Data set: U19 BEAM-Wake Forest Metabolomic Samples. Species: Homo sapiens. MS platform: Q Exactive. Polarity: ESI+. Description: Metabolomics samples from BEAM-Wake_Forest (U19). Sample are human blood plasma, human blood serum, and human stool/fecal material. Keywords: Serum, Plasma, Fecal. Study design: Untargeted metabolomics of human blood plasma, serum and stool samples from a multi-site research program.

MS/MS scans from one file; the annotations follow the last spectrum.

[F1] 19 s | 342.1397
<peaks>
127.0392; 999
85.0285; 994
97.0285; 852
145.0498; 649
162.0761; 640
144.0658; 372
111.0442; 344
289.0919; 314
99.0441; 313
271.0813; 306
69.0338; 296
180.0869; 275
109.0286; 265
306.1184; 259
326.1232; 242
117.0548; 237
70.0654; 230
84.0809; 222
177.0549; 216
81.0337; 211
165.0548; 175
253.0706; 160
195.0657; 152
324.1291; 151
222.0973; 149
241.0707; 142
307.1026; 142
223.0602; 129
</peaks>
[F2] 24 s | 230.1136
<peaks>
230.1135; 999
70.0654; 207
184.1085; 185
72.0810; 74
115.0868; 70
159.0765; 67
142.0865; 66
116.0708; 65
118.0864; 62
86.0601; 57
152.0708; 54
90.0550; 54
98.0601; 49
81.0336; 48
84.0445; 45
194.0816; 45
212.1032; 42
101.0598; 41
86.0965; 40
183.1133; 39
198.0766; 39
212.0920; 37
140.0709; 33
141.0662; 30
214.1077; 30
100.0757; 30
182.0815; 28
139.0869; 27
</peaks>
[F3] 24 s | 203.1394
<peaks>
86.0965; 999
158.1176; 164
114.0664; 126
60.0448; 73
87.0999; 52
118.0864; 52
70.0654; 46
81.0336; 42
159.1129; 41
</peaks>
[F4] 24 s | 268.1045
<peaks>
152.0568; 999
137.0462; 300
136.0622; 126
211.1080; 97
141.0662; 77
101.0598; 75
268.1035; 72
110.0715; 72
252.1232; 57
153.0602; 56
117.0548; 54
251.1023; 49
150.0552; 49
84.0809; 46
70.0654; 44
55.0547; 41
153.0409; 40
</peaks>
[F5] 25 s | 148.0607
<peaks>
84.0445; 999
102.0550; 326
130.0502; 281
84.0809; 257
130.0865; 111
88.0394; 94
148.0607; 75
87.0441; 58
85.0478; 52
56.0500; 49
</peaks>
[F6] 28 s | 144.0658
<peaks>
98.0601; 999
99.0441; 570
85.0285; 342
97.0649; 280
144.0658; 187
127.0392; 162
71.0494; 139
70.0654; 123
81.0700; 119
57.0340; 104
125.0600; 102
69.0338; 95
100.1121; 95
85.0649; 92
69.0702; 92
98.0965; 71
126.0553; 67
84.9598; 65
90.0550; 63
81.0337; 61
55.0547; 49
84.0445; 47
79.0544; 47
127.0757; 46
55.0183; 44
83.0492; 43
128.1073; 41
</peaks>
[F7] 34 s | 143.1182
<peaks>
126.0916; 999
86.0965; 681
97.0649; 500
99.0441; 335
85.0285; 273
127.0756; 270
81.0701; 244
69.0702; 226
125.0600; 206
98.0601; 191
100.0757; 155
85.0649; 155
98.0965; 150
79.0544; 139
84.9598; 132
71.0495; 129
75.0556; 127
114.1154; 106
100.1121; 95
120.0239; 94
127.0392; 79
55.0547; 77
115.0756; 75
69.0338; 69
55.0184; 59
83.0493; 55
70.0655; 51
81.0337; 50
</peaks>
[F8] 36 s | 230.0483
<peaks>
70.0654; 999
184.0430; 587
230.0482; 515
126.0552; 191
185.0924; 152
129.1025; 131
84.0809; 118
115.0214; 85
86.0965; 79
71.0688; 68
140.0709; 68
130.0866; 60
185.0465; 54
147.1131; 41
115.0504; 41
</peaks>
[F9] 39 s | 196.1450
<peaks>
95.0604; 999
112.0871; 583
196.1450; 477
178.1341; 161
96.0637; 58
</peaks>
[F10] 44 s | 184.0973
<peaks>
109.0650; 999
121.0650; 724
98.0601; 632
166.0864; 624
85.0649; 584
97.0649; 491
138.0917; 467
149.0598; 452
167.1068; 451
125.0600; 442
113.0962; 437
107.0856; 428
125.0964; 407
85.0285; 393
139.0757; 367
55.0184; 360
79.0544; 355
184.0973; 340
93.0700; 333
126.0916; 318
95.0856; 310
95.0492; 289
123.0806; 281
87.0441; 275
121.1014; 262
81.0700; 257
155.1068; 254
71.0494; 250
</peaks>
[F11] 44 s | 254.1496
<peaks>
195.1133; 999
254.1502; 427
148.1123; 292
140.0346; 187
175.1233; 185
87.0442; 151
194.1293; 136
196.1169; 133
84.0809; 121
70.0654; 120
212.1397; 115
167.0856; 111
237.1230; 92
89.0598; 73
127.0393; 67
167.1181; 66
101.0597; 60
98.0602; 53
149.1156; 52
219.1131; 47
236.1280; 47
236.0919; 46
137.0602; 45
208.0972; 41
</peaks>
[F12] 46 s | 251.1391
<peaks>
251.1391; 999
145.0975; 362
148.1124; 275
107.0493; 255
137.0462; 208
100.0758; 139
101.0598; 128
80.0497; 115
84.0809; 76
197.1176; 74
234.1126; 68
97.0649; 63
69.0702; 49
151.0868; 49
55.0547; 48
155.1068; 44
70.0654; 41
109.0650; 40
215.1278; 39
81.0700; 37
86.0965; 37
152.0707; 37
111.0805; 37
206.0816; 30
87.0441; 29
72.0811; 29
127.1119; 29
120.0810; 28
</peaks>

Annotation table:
F1 (342.1397): Ion formula C12H24NO10+; adduct and structure open. (p = 1.00)
F2 (230.1136): C9H16N3O4+; most likely C9H15N3O4 as [M+H]+. No structure assigned.
F3 (203.1394): Ion formula C9H19N2O3+; adduct and structure open. Class: Carboxylic acids and derivatives. (p = 1.00)
F4 (268.1045): C10H14N5O4+; most likely C10H13N5O4 as [M+H]+. No structure assigned. Class: Purine nucleosides. (p = 0.96).
Possible structures for C10H13N5O4 [M+H]+ (probability): 2'-Deoxyguanosine, N=c1nc(O)c2ncn(C3CC(O)C(CO)O3)c2[nH]1: 22%; O=c1[nH]c(NC2CC(O)C(CO)O2)nc2nc[nH]c12: 6%; not listed: 72%
F5 (148.0607): Ion formula C5H10NO4+; adduct and structure open. Class: Carboxylic acids and derivatives. (p = 1.00)
F6 (144.0658): Ion formula C6H10NO3+; adduct and structure open. (p = 0.99)
F7 (143.1182): Ion formula C7H15N2O+; adduct and structure open.
F8 (230.0483): C9H12NO4S+; most likely C9H11NO4S as [M+H]+. No structure assigned. Class: Carboxylic acids and derivatives. (p = 0.77).
Possible structures for C9H11NO4S [M+H]+ (probability): CC1=C(C)C(=O)N(C(CS)C(=O)O)C1=O (in silico): 7%; CC1=C(O)C(=O)C2(C)SCC(C(=O)O)N12: 5%; not listed: 88%
F9 (196.1450): C10H18N3O+; most likely C10H17N3O as [M+H]+. No structure assigned. Class: Fatty Acyls.
F10 (184.0973): Ion formula C9H14NO3+; adduct and structure open.
F11 (254.1496): Tentative composition C12H20N3O3+. (p = 0.72)
F12 (251.1391): Ion formula C13H19N2O3+; adduct and structure open.
